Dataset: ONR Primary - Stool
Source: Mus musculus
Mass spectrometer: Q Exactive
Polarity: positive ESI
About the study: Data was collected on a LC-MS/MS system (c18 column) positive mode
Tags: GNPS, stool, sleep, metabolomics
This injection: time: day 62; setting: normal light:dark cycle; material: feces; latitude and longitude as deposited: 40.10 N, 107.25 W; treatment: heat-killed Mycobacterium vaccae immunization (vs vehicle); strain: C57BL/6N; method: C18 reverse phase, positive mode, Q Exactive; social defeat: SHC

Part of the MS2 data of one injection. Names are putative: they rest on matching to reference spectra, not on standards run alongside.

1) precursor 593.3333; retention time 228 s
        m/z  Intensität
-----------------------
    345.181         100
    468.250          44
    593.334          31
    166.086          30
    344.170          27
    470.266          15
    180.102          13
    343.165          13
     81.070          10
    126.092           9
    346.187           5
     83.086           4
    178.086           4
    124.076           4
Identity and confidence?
Likely formula C33H44N4O6 ([M+H]+, ion C33H45N4O6+). Likely class: Tetrapyrroles and derivatives. Estimated probability 0.99.
Assigned peaks: 593.334 = precursor | 470.266 = C26H36N3O5+ | 468.250 = C26H34N3O5+ | 345.181 = C19H25N2O4+ | 344.170 = C14H24N4O6+• | 343.165 = C19H23N2O4+ | 180.102 = C10H14NO2+ | 178.086 = C10H12NO2+ | 166.086 = C9H12NO2+ | 126.092 = C7H12NO+ | 83.086 = C6H11+ | 81.070 = C6H9+
Ranked candidates for C33H44N4O6 [M+H]+: 53% Urobilinogen, CCC1=C(C)C(Cc2[nH]c(Cc3[nH]c(CC4NC(=O)C(C)=C4CC)c(C)c3CCC(=O)O)c(CCC(=O)O)c2C)NC1=O | 47% not listed

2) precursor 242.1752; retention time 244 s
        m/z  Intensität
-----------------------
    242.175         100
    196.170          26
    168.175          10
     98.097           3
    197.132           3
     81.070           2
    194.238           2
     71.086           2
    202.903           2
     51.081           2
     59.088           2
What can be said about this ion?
The ion is C13H24NO3+. Likely class: Carboxylic acids and derivatives. Estimated probability 0.97.
Assigned peaks: 242.175 = precursor | 196.170 = C12H22NO+ | 168.175 = C11H22N+ | 98.097 = C6H12N+ | 81.070 = C6H9+ | 71.086 = C5H11+

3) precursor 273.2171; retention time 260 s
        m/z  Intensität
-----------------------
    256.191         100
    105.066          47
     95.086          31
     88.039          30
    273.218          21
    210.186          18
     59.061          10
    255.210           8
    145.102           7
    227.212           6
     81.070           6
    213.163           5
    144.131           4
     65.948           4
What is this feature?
Likely formula C14H28N2O3 ([M+H]+, ion C14H29N2O3+). Likely class: Carboxylic acids and derivatives. Estimated probability 0.98.
Assigned peaks: 273.218 = precursor | 256.191 = C14H26NO3+ | 227.212 = C13H27N2O+ | 210.186 = C13H24NO+ | 145.102 = C11H13+ | 105.066 = C3H9N2O2+ | 95.086 = C7H11+ | 88.039 = C3H6NO2+ | 81.070 = C6H9+ | 59.061 = C2H7N2+

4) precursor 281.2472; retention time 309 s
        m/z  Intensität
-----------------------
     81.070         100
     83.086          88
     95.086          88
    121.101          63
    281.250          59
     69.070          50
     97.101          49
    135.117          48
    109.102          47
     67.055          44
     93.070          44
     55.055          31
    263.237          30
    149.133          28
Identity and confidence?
[M+H]+ of C18H32O2. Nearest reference: FA 18:2; the fit is partial. Double-bond position and branching are not determined. Belongs to fatty acid.
Assigned peaks: 281.250 = precursor | 149.133 = C11H17+ | 135.117 = C10H15+ | 121.101 = C9H13+ | 109.102 = C8H13+ | 97.101 = C7H13+ | 95.086 = C7H11+ | 93.070 = C7H9+ | 83.086 = C6H11+ | 81.070 = C6H9+ | 69.070 = C5H9+ | 67.055 = C5H7+ | 55.055 = C4H7+

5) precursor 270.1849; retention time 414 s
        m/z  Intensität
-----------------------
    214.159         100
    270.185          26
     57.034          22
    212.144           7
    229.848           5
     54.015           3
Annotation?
Likely formula C18H23NO ([M+H]+, ion C18H24NO+). Estimated probability 0.96.
Assigned peaks: 270.185 = precursor | 214.159 = C15H20N+ | 212.144 = C15H18N+ | 57.034 = C3H5O+

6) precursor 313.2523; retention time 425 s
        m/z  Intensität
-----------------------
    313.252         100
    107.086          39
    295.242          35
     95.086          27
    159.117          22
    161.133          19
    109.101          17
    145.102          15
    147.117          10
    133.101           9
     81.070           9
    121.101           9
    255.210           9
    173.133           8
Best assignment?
The ion is C22H33O+. Estimated probability 0.98.
Assigned peaks: 313.252 = precursor | 295.242 = C22H31+ | 255.210 = C19H27+ | 173.133 = C13H17+ | 161.133 = C12H17+ | 159.117 = C12H15+ | 147.117 = C11H15+ | 145.102 = C11H13+ | 133.101 = C10H13+ | 121.101 = C9H13+ | 109.101 = C8H13+ | 107.086 = C8H11+ | 95.086 = C7H11+ | 81.070 = C6H9+
Ranked candidates: 11% CC(C=O)C1CCC2C3=CC=C4CCCCC4(C)C3CCC21C as [M+H]+ | 8% CC(C=O)C1CCC2C3CC=C4CC(O)CCC4(C)C3CCC12C as [M+H-H2O]+ | 4% CC(=O)C1CCC2C3=CC=C4CC(C)CCC4(C)C3CCC12C as [M+H]+ | 4% CC(=O)C1C(C)CC2C3CCC4CC=CCC4(C)C3=CCC21C as [M+H]+ | 73% not listed

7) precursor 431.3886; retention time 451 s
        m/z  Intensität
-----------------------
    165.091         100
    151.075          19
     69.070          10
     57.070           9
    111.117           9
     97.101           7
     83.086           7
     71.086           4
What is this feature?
Likely formula C29H50O2 ([M+H]+, ion C29H51O2+). Likely class: Prenol lipids. Estimated probability 0.93.
Assigned peaks: 165.091 = C10H13O2+ | 151.075 = C9H11O2+ | 111.117 = C8H15+ | 97.101 = C7H13+ | 83.086 = C6H11+ | 71.086 = C5H11+ | 69.070 = C5H9+ | 57.070 = C4H9+
